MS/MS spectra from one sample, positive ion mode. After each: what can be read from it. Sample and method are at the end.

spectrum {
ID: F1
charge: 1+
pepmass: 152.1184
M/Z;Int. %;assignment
71.061;100;C3H7N2+ (loss of C5H7N)
152.118;30;C8H14N3+ precursor
125.107;22;C7H13N2+ (loss of HCN)
111.092;15;C6H11N2+ (loss of C2H3N)
83.061;11;C4H7N2+ (loss of C4H7N)
97.076;11;C5H9N2+ (loss of C3H5N)
109.076;6;C6H9N2+ (loss of C2H5N)
82.065;6;C5H8N+ (loss of C3H6N2)
70.066;6;C4H8N+ (loss of C4H6N2)
124.087;5;C6H10N3+ (loss of C2H4)
135.092;5;C8H11N2+ (loss of NH3)
110.071;5;C5H8N3+ (loss of C3H6)
56.050;4;C3H6N+ (loss of C5H8N2)
84.081;4;C5H10N+ (loss of C3H4N2)
}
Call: The ion is C8H14N3+. tR 0.1 min.

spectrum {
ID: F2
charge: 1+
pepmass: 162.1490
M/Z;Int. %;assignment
144.138;100;C8H18NO+ (loss of H2O)
162.149;97;C8H20NO2+ precursor
86.097;36;C5H12N+ (loss of C3H8O2)
126.128;27;C8H16N+ (loss of 2 H2O)
58.066;22;C3H8N+
127.112;19;C8H15O+ (loss of H2O + NH3)
122.060;12;
76.076;11;C3H10NO+ (loss of C5H10O)
84.081;10;C5H10N+ (loss of C3H10O2)
83.086;10;C6H11+ (loss of C2H9NO2)
145.141;9;
69.070;7;C5H9+ (loss of C3H11NO2)
102.091;7;C5H12NO+ (loss of C3H8O)
104.107;7;C5H14NO+ (loss of C3H6O)
}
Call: The ion is C8H20NO2+. tR 0.5 min.

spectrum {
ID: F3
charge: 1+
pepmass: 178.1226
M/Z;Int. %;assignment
178.122;100;C11H16NO+ precursor
119.049;35;C8H7O+ (loss of C3H9N)
58.066;18;C3H8N+
137.082;14;
91.054;10;C7H7+ (loss of C4H9NO)
128.951;5;
111.091;4;
97.076;4;
138.103;4;
146.961;4;
115.047;3;
83.060;3;
95.060;3;
166.085;3;
}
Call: The ion is C11H16NO+. tR 1.5 min.
Possible structures for C11H16NO [M]+ (probability): trimethyl(phenacyl)azanium, C[N+](C)(C)CC(=O)c1ccccc1 (26%); (2-formylphenyl)methyl-trimethylazanium, C[N+](C)(C)Cc1ccccc1C=O (23%); (3-formylphenyl)methyl-trimethylazanium, C[N+](C)(C)Cc1cccc(C=O)c1 (13%); (4-formylphenyl)methyl-trimethylazanium, C[N+](C)(C)Cc1ccc(C=O)cc1 (4%); not listed (34%)

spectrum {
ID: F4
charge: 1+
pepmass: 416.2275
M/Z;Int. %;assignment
216.123;100;C10H18NO4+
416.227;63;C20H34NO8+ precursor
123.117;38;C9H15+
202.108;27;C9H16NO4+
159.066;19;C7H11O4+
81.070;8;C6H9+
217.126;6;
102.092;6;C5H12NO+
57.058;3;
281.073;3;
59.061;3;
}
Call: Ion C20H34NO8+, likely [M+H]+ of C20H33NO8; structure open. tR 2.1 min.

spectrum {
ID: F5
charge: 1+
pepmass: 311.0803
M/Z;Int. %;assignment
311.080;100;C12H15N4O4S+ precursor
156.077;67;C6H10N3O2+
156.011;63;C6H6NO2S+
108.044;32;C6H6NO+
245.104;21;C12H13N4O2+ (loss of H2O2S)
92.050;11;C6H6N+
218.023;10;C6H8N3O4S+ (loss of C6H7N)
155.069;3;
135.002;2;
127.050;2;C5H7N2O2+
}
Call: Putatively Sulfadimethoxine (C12H14N4O4S, [M+H]+): COc1cc(NS(=O)(=O)c2ccc(N)cc2)nc(OC)n1 The spectrum does not separate it from Sulfadoxine (COc1ncnc(NS(=O)(=O)c2ccc(N)cc2)c1OC). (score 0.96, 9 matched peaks). tR 3.0 min.

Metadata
Acquired on: Q Exactive
Method: C18 RP-UHPLC, Q Exactive, positive mode
Run type: blank
